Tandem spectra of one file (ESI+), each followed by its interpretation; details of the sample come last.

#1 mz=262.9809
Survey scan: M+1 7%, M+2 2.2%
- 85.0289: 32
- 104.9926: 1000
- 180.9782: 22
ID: Unassigned. tR 9.7 min. Energy setting: 30.

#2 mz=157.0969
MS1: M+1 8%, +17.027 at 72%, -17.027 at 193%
- 70.0657: 281 [C4H8N+]
- 111.0555: 67 [C5H7N2O+]
- 116.0708: 1000 [C5H10NO2+]
ID: Ion formula C7H13N2O2+; adduct and structure open. Class: Carboxylic acids and derivatives. Possibly formed in the source. Estimated probability 1.00. tR 9.8 min. Energy setting: 30.

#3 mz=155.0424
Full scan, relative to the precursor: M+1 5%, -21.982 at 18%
- 59.9991: 16
- 67.0550: 18
- 70.9002: 18
- 73.0766: 22
- 85.8879: 19
- 87.8738: 19
- 96.0810: 21
- 109.0398: 148
- 109.0765: 49
- 111.0917: 22
- 112.0371: 458 [C3H7NNaO2+]
- 113.9201: 31
- 114.0664: 107
- 131.9305: 33
- 137.0707: 129
- 137.1071: 19
- 138.0161: 135 [C4H5NNaO3+]
- 155.0425: 1000 [C4H8N2NaO3+ precursor]
ID: C4H8N2NaO3+; most likely C4H8N2O3 as [M+Na]+. No structure assigned. Estimated probability 0.97. tR 9.8 min. Energy setting: 30.
Candidates for C4H8N2O3 [M+Na]+, with the chance of each: 2-(carbamoylamino)propanoic acid, CC(NC(N)=O)C(=O)O, p=0.38; none of these, p=0.62

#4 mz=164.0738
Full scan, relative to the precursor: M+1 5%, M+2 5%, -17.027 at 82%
- 61.0113: 107 [C2H5S+]
- 87.0446: 135 [C4H7O2+]
- 101.0059: 30
- 118.0864: 43 [C5H12NO2+]
- 119.0163: 259 [C4H7O2S+]
- 147.0474: 1000 [C6H11O2S+]
ID: Ion formula C6H14NO2S+; adduct and structure open. Class: Carboxylic acids and derivatives. Estimated probability 1.00. tR 10.0 min. Energy setting: 30.

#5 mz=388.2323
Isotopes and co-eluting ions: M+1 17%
- 60.0815: 210 [C3H10N+]
- 85.0290: 775 [C4H5O2+]
- 107.0495: 36 [C7H7O+]
- 119.0857: 36 [C9H11+]
- 121.1014: 193 [C9H13+]
- 131.0856: 74 [C10H11+]
- 144.1019: 95 [C7H14NO2+]
- 145.0495: 247 [C6H9O4+]
- 145.1011: 97 [C11H13+]
- 149.0961: 136 [C10H13O+]
- 163.1116: 120 [C11H15O+]
- 167.1066: 276 [C10H15O2+]
- 173.0960: 110 [C12H13O+]
- 191.1066: 418 [C12H15O2+]
- 209.1171: 87 [C12H17O3+]
- 227.0912: 79 [C11H15O5+]
- 293.1381: 100 [C16H21O5+]
- 388.2327: 1000 [C19H34NO7+ precursor]
ID: Ion formula C19H34NO7+; adduct and structure open. Class: Fatty Acyls. Estimated probability 0.99. tR 10.3 min. Energy setting: 30.

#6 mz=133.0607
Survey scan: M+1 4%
- 58.0294: 133 [C2H4NO+]
- 76.0399: 523 [C2H6NO2+]
- 86.0242: 248 [C3H4NO2+]
- 87.0558: 769 [C3H7N2O+]
- 88.0399: 84 [C3H6NO2+]
- 88.0591: 34
- 90.0554: 338 [C3H8NO2+]
- 91.0523: 87
- 91.0588: 642
- 97.0845: 22
- 113.9458: 16
- 115.0505: 47 [C4H7N2O2+]
- 115.0698: 18
- 116.0344: 341 [C4H6NO3+]
- 133.0608: 1000 [C4H9N2O3+ precursor]
ID: C4H9N2O3+; most likely C4H8N2O3 as [M+H]+. No structure assigned. Estimated probability 1.00. tR 10.4 min. Energy setting: 30.
Candidates for C4H8N2O3 [M+H]+, with the chance of each: Glycyl-glycine, NCC(=O)NCC(=O)O, p=0.30; 2-(2-aminooxyethenylamino)acetic acid, NOC=CNCC(=O)O, p=0.12; none of these, p=0.58

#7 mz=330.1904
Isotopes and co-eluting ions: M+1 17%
- 60.0814: 120 [C3H10N+]
- 85.0288: 304 [C4H5O2+]
- 105.0701: 54 [C8H9+]
- 123.0805: 228 [C8H11O+]
- 133.0646: 45 [C9H9O+]
- 141.0908: 21
- 144.1017: 48 [C7H14NO2+]
- 151.0752: 1000 [C9H11O2+]
- 169.0856: 48 [C9H13O3+]
- 225.1117: 95 [C12H17O4+]
- 253.1065: 70 [C13H17O5+]
- 271.1170: 39
- 330.1904: 420 [C16H28NO6+ precursor]
ID: Ion formula C16H28NO6+; adduct and structure open. Estimated probability 1.00. tR 10.5 min. Energy setting: 30.

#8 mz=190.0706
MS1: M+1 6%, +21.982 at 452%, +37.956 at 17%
- 84.0448: 154 [C4H6NO+]
- 102.0552: 145 [C4H8NO2+]
- 130.0499: 1000 [C5H8NO3+]
- 144.0653: 43 [C6H10NO3+]
- 144.1129: 36
- 148.0602: 214 [C5H10NO4+]
- 172.0601: 26 [C7H10NO4+]
ID: C7H11NO5, seen as [M+H]+. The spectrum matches N-acetyl-dl-glutamic acid, CC(O)=NC(CCC(=O)O)C(=O)O (MSI level 2). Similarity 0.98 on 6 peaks. tR 10.5 min. Energy setting: 30.

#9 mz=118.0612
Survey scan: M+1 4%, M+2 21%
- 55.0297: 85 [C2H3N2+]
- 58.0658: 612
- 59.0736: 961
- 72.0562: 844
- 72.0813: 113
- 73.0402: 373 [C2H5N2O+]
- 76.0398: 1000 [C2H6NO2+]
- 100.1124: 111
- 101.0349: 793 [C3H5N2O2+]
- 118.0612: 984 [C3H8N3O2+ precursor]
ID: C3H8N3O2+; most likely C3H7N3O2 as [M+H]+. No structure assigned. Class: Carboxylic acids and derivatives. Estimated probability 1.00. tR 10.6 min. Energy setting: 30.

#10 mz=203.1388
- 100.0761: 1000 [C5H10NO+]
- 125.1074: 53 [C7H13N2+]
- 126.0914: 113 [C7H12NO+]
- 143.1178: 35
- 185.1283: 45 [C9H17N2O2+]
- 186.1122: 45 [C9H16NO3+]
- 203.1389: 346 [C9H19N2O3+ precursor]
ID: Ion formula C9H19N2O3+; adduct and structure open. Class: Carboxylic acids and derivatives. Estimated probability 1.00. tR 10.7 min. Energy setting: 30.

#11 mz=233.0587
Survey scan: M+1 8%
- 58.9957: 64 [C2H3S+]
- 76.0222: 1000 [C2H6NS+]
- 83.0609: 36
- 84.0449: 109 [C4H6NO+]
- 129.0658: 41 [C5H9N2O2+]
- 130.0499: 255 [C5H8NO3+]
- 141.0480: 28
- 142.0320: 28
- 146.0269: 41 [C5H8NO2S+]
- 170.0268: 91 [C7H8NO2S+]
- 187.0534: 254 [C7H11N2O2S+]
- 215.0482: 31
- 216.0323: 52 [C8H10NO4S+]
- 233.0589: 314 [C8H13N2O4S+ precursor]
ID: Ion formula C8H13N2O4S+; adduct and structure open. Estimated probability 1.00. tR 10.7 min. Energy setting: 30.

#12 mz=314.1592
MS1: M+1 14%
- 60.0814: 194 [C3H10N+]
- 79.0548: 63 [C6H7+]
- 85.0289: 1000 [C4H5O2+]
- 103.0393: 111 [C4H7O3+]
- 107.0494: 119 [C7H7O+]
- 125.0598: 94 [C7H9O2+]
- 135.0440: 105 [C8H7O2+]
- 144.1018: 69 [C7H14NO2+]
- 209.0806: 250 [C11H13O4+]
- 237.0754: 37
- 255.0859: 35
- 314.1594: 512 [C15H24NO6+ precursor]
ID: Ion formula C15H24NO6+; adduct and structure open. Class: Fatty Acyls. Estimated probability 1.00. tR 10.8 min. Energy setting: 30.

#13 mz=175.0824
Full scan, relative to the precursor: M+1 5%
- 60.0563: 1000
- 87.0558: 581 [C3H7N2O+]
- 88.0398: 45 [C3H6NO2+]
- 98.0240: 41 [C4H4NO2+]
- 111.0556: 46
- 112.0508: 93 [C4H6N3O+]
- 115.0504: 111 [C4H7N2O2+]
- 116.0344: 234 [C4H6NO3+]
- 129.0659: 60
- 130.0499: 56
- 130.0611: 78 [C4H8N3O2+]
- 133.0607: 144 [C4H9N2O3+]
- 134.0448: 47
- 140.0453: 54 [C5H6N3O2+]
- 157.0608: 116
- 157.0721: 89 [C5H9N4O2+]
- 158.0559: 516 [C5H8N3O3+]
- 175.0826: 807 [C5H11N4O3+ precursor]
ID: C5H11N4O3+; most likely C5H10N4O3 as [M+H]+. No structure assigned. Class: Carboxylic acids and derivatives. Estimated probability 0.98. tR 10.9 min. Energy setting: 30.
Candidates for C5H10N4O3 [M+H]+, with the chance of each: N=C(N)NC(CC(N)=O)C(=O)O (in silico), p=0.14; N=C(N)NC(=O)CC(N)C(=O)O (in silico), p=0.08; none of these, p=0.78

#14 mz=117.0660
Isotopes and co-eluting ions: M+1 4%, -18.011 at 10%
- 71.0610: 207 [C3H7N2+]
- 71.0692: 30
- 72.0450: 90 [C3H6NO+]
- 82.0293: 108 [C4H4NO+]
- 99.0557: 1000 [C4H7N2O+]
- 100.0396: 118 [C4H6NO2+]
- 117.0660: 485 [C4H9N2O2+ precursor]
ID: C4H9N2O2+; most likely C4H8N2O2 as [M+H]+. No structure assigned. Estimated probability 0.89. tR 10.9 min. Energy setting: 30.
Candidates for C4H8N2O2 [M+H]+, with the chance of each: 4-amino-4-iminobutanoic acid, N=C(N)CCC(=O)O (in silico), p=0.18; N=CC(N)CC(=O)O (in silico), p=0.04; none of these, p=0.78

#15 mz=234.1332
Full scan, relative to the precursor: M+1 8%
- 72.0450: 20
- 123.0554: 54
- 156.1019: 52 [C8H14NO2+]
- 174.1124: 1000 [C8H16NO3+]
- 198.1122: 21
- 234.1335: 340 [C10H20NO5+ precursor]
ID: C10H20NO5+; most likely C10H19NO5 as [M+H]+. No structure assigned. Estimated probability 0.94. tR 11.0 min. Energy setting: 30.

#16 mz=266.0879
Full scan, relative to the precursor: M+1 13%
- 96.0810: 36
- 114.0913: 27
- 136.0617: 1000 [C5H6N5+]
- 137.0651: 72
- 138.0623: 22
- 138.0681: 30
- 166.0608: 34
- 195.1133: 21
- 204.1130: 26
- 222.1240: 70
ID: C10H12N5O4+; most likely C10H11N5O4 as [M+H]+. No structure assigned. Estimated probability 0.95. tR 11.0 min. Energy setting: 30.
Candidates for C10H11N5O4 [M+H]+, with the chance of each: Adenosine dialdehyde, Nc1ncnc2c1ncn2C(C=O)OC(C=O)CO, p=0.47; 5'-dehydroadenosine, Nc1ncnc2c1ncn2C1OC(C=O)C(O)C1O, p=0.16; 5-(6-aminopurin-9-yl)-3-hydroxyoxolane-2-carboxylic acid, Nc1ncnc2c1ncn2C1CC(O)C(C(=O)O)O1, p=0.03; none of these, p=0.34

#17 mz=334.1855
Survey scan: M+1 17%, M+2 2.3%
- 60.0814: 225 [C3H10N+]
- 81.0704: 18
- 85.0289: 498 [C4H5O2+]
- 109.0650: 76 [C7H9O+]
- 113.0599: 33
- 127.0754: 55 [C7H11O2+]
- 137.0596: 859 [C8H9O2+]
- 144.1018: 78 [C7H14NO2+]
- 155.0701: 502 [C8H11O3+]
- 173.0807: 146 [C8H13O4+]
- 211.0963: 407
- 215.0912: 228 [C10H15O5+]
- 221.0807: 26
- 239.0912: 114 [C12H15O5+]
- 257.1016: 152 [C12H17O6+]
- 334.1856: 1000 [C15H28NO7+ precursor]
ID: Ion formula C15H28NO7+; adduct and structure open. Estimated probability 1.00. tR 11.1 min. Energy setting: 30.

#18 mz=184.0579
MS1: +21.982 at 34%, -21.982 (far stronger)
- 86.0968: 26
- 88.0762: 30
- 111.0668: 24
- 142.9384: 118
- 166.0473: 1000 [C6H9NNaO3+]
- 169.0666: 340
- 184.0578: 365 [C6H11NNaO4+ precursor]
ID: C6H11NNaO4+; most likely C6H11NO4 as [M+Na]+. No structure assigned. Estimated probability 0.94. tR 11.1 min. Energy setting: 30.
Candidates for C6H11NO4 [M+Na]+, with the chance of each: Aminoadipate, NC(CCCC(=O)O)C(=O)O, p=0.24; CC(CC(N)C(=O)O)C(=O)O, p=0.11; 2-Amino-3-methylpentanedioic acid, CC(CC(=O)O)C(N)C(=O)O, p=0.07; none of these, p=0.58

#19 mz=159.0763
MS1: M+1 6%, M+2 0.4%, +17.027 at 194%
- 70.0657: 911 [C4H8N+]
- 86.0605: 40 [C4H8NO+]
- 113.0712: 1000 [C5H9N2O+]
- 114.0551: 234 [C5H8NO2+]
- 115.0867: 137 [C5H11N2O+]
- 116.0707: 50 [C5H10NO2+]
- 141.0656: 22
- 159.0763: 475 [C6H11N2O3+ precursor]
ID: Ion formula C6H11N2O3+; adduct and structure open. Estimated probability 1.00. tR 11.1 min. Energy setting: 30.

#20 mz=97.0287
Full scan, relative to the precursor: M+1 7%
- 53.0029: 87 [C3HO+]
- 53.9981: 21
- 56.0501: 38
- 67.9898: 10
- 69.0341: 504 [C4H5O+]
- 70.0656: 31
- 80.0136: 11
- 82.0529: 13
- 97.0288: 1000 [C5H5O2+ precursor]
ID: Ion formula C5H5O2+; adduct and structure open. Estimated probability 0.98. tR 11.2 min. Energy setting: 30.
Candidates for C5H6O3 [M+H-H2O]+, with the chance of each: 2-hydroxyethyl prop-2-ynoate, C#CC(=O)OCCO, p=0.46; 2,3-dihydro-1,4-dioxepin-5-one, O=C1C=COCCO1, p=0.08; ethenyl (E)-3-hydroxyprop-2-enoate, C=COC(=O)C=CO, p=0.06; 3-methylidene-1,4-dioxan-2-one, C=C1OCCOC1=O, p=0.05; methoxymethyl prop-2-ynoate, C#CC(=O)OCOC, p=0.03; none of these, p=0.32

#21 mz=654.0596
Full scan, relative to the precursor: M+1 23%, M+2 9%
- 97.0288: 47 [C5H5O2+]
- 136.0618: 1000 [C5H6N5+]
- 232.0828: 47
- 330.0591: 27
- 410.0256: 75
- 428.0363: 78
- 508.0028: 81
ID: C16H27N5O17P3+; most likely C16H26N5O17P3 as [M+H]+. No structure assigned. Class: Purine nucleotides. Estimated probability 0.93. tR 11.3 min. Energy setting: 30.
Candidates for C16H26N5O17P3 [M+H]+, with the chance of each: COC1OC(COP(=O)(O)OP(=O)(O)OCC2OC(n3cnc4c(N)ncnc43)C(OP(=O)(O)O)C2O)C(O)C1O (in silico), p=0.09; CC1OC(OP(=O)(O)OP(=O)(O)OCC2OC(n3cnc4c(N)ncnc43)C(O)C2OP(=O)(O)O)C(O)C(O)C1O (in silico), p=0.05; CC1OC(OP(=O)(O)OP(=O)(O)OCC2OC(n3cnc4c(N)ncnc43)C(OP(=O)(O)O)C2O)C(O)C(O)C1O (in silico), p=0.05; none of these, p=0.81

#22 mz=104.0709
- 58.0658: 131 [C3H8N+]
- 59.0736: 32
- 60.0814: 1000 [C3H10N+]
- 69.0341: 160 [C4H5O+]
- 86.0605: 141 [C4H8NO+]
- 87.0445: 537 [C4H7O2+]
- 104.0709: 35 [C4H10NO2+ precursor]
ID: Ion formula C4H10NO2+; adduct and structure open. Estimated probability 1.00. tR 11.3 min. Energy setting: 30.

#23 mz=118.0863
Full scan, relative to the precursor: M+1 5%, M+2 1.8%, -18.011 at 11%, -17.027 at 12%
- 55.0549: 169 [C4H7+]
- 56.0501: 133 [C3H6N+]
- 58.0658: 129 [C3H8N+]
- 59.0498: 45 [C3H7O+]
- 59.0736: 192
- 72.0813: 51 [C4H10N+]
- 74.0971: 12
- 82.0657: 13
- 83.0495: 69 [C5H7O+]
- 87.0446: 68 [C4H7O2+]
- 100.0760: 114 [C5H10NO+]
- 100.1123: 66
- 101.0600: 376 [C5H9O2+]
- 118.0864: 1000 [C5H12NO2+ precursor]
ID: Ion formula C5H12NO2+; adduct and structure open. Possibly formed in the source. Estimated probability 1.00. tR 11.6 min. Energy setting: 30.

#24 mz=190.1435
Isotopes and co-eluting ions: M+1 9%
- 60.0814: 37 [C3H10N+]
- 85.0653: 41 [C5H9O+]
- 144.1382: 73 [C8H18NO+]
- 190.1437: 1000 [C9H20NO3+ precursor]
ID: Ion formula C9H20NO3+; adduct and structure open. Estimated probability 1.00. tR 11.6 min. Energy setting: 30.

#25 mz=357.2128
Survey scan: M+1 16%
- 70.0657: 19 [C4H8N+]
- 101.0712: 17 [C4H9N2O+]
- 124.0758: 22 [C7H10NO+]
- 142.0862: 64 [C7H12NO2+]
- 152.0704: 80 [C8H10NO2+]
- 168.0891: 17
- 169.0969: 12 [C8H13N2O2+]
- 170.0810: 55 [C8H12NO3+]
- 184.0605: 14 [C8H10NO4+]
- 187.1074: 26 [C8H15N2O3+]
- 229.1544: 265 [C11H21N2O3+]
- 242.1135: 13 [C10H16N3O4+]
- 252.1337: 12 [C12H18N3O3+]
- 281.1125: 15
- 298.1393: 96 [C13H20N3O5+]
- 312.1914: 21 [C15H26N3O4+]
- 340.1862: 123 [C16H26N3O5+]
- 357.2128: 1000 [C16H29N4O5+ precursor]
ID: Tentative composition C16H29N4O5+. Estimated probability 0.87. tR 11.7 min. Energy setting: 30.

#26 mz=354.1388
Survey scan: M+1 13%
- 60.0815: 33 [C3H10N+]
- 85.0289: 24 [C4H5O2+]
- 101.0237: 22 [C4H5O3+]
- 102.0917: 16 [C5H12NO+]
- 103.0394: 178 [C4H7O3+]
- 119.0340: 17 [C4H7O4+]
- 129.0183: 24 [C5H5O4+]
- 147.0287: 27 [C5H7O5+]
- 162.1124: 239 [C7H16NO3+]
- 176.1279: 7
- 193.0341: 5
- 278.1232: 29 [C11H20NO7+]
- 292.1391: 8
- 308.1336: 25 [C12H22NO8+]
- 336.1286: 7
- 354.1392: 1000 [C13H24NO10+ precursor]
ID: C13H24NO10+; most likely C13H23NO10 as [M+H]+. No structure assigned. Estimated probability 0.95. tR 11.7 min. Energy setting: 30.
Candidates for C13H23NO10 [M+H]+, with the chance of each: C[N+](C)(C)CC(CC(=O)[O-])OC(=O)C(O)C(O)C(O)C(O)C(=O)O (in silico), p=0.17; none of these, p=0.83

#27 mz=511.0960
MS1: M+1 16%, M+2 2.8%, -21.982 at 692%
- 86.0969: 180 [C5H12N+]
- 104.1073: 73 [C5H14NO+ choline]
- 112.0508: 34 [C4H6N3O+]
- 134.0325: 285 [C4H5N3NaO+]
- 146.9816: 119 [C2H5NaO4P+]
- 206.0551: 326 [C5H14NNaO4P+]
- 213.9984: 28
- 226.0820: 164 [C9H12N3O4+]
- 226.9479: 1000 [C2H6NaO7P2+]
- 268.0107: 84
- 286.0212: 130
- 322.9687: 93 [C4H9N2O11P2+]
- 328.0301: 226
- 340.9793: 110
- 382.0422: 46
- 400.0524: 29
- 452.0224: 112 [C11H17N3NaO11P2+]
- 511.0965: 34 [C14H26N4NaO11P2+ precursor]
ID: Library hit: Citicoline; C14H26N4O11P2; [M+Na]+; C[N+](C)(C)CCOP(=O)([O-])OP(=O)(O)OCC1OC(n2ccc(N)nc2=O)C(O)C1O. No standard was run, so an isomer is possible. tR 11.8 min. Energy setting: 30.

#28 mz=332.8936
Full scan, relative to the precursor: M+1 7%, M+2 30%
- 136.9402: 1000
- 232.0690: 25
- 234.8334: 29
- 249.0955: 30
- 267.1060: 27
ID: Not annotated. tR 11.9 min. Energy setting: 30.

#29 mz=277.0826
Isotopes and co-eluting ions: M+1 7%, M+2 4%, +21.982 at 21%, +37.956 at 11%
- 84.0813: 80 [C5H10N+]
- 102.0916: 22
- 130.0862: 93 [C6H12NO2+]
- 148.0037: 314
- 152.0681: 208 [C6H11NNaO2+]
- 169.0946: 24
- 214.0507: 973 [C7H13NNaO3S+]
- 259.0716: 25
- 260.0560: 36
- 277.0827: 1000 [C8H18N2NaO5S+ precursor]
ID: C8H18N2NaO5S+; most likely C8H18N2O5S as [M+Na]+. No structure assigned. Class: Carboxylic acids and derivatives. Another ion of the same compound would help confirm this. Estimated probability 0.92. tR 12.5 min. Energy setting: 30.

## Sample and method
Sample origin: Mus musculus
Instrument: Thermo Q Exactive HF-X Orbitrap
Treatment: fasting 18 h
Extract: acetonitrile/methanol/water 4/4/2
Method: HILIC positive mode
Material: Liver
Genotype: hepatic Pptc7 knockout
Data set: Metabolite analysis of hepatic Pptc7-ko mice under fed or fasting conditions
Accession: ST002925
